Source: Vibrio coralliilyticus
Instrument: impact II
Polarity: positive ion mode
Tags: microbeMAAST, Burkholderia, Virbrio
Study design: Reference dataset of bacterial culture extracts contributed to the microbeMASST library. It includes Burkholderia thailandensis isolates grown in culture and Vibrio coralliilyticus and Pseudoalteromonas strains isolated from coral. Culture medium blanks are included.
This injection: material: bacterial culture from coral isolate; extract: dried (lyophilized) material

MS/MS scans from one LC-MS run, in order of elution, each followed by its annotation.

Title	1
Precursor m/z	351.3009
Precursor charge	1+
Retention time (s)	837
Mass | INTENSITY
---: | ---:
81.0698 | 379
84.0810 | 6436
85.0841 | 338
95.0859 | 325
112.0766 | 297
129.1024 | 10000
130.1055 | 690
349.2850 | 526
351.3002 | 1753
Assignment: Fragment formulas: 129.1024 C6H13N2O+, 84.0810 C5H10N+. Ion formula C21H39N2O2+; adduct and structure open. Confidence 0.99.

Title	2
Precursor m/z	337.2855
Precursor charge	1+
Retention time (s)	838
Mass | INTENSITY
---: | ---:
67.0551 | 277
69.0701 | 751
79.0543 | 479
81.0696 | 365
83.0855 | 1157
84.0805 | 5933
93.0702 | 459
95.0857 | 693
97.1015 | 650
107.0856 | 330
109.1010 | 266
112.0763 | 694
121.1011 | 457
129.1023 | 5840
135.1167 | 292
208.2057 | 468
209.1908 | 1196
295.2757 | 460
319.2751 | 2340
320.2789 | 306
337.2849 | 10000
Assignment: Assigned ions: 209.1908 C14H25O+, 129.1023 C6H13N2O+, 112.0763 C6H10NO+, 84.0805 C5H10N+, 83.0855 C6H11+, 69.0701 C5H9+. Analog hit: FA 14:1 amide of lysine | [M+H]+ | delta -18.0106 | -H2O. Ion formula C20H37N2O2+. Treat the relationship as a lead only.

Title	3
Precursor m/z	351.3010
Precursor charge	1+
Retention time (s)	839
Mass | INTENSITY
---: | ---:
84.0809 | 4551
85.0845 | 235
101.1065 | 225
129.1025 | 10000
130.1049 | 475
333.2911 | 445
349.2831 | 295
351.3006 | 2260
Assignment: Ion formula C21H39N2O2+; adduct and structure open. Likely class: Carboxylic acids and derivatives. Confidence 0.99.

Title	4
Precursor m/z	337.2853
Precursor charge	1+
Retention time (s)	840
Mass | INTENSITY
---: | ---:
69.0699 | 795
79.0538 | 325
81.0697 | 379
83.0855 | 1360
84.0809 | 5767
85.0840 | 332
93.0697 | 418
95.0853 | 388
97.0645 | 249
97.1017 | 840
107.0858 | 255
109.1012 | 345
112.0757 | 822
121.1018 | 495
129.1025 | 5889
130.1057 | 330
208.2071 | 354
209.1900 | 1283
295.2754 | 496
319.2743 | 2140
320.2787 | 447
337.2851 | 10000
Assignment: Fragment formulas: 319.2743 C20H35N2O+, 129.1025 C6H13N2O+, 84.0809 C5H10N+, 83.0855 C6H11+. Ion formula C20H37N2O2+; adduct and structure open. Confidence 0.99.

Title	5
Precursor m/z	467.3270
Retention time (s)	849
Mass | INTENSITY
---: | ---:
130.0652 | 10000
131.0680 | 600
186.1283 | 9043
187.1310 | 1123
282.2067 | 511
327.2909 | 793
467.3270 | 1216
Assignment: Unknown.
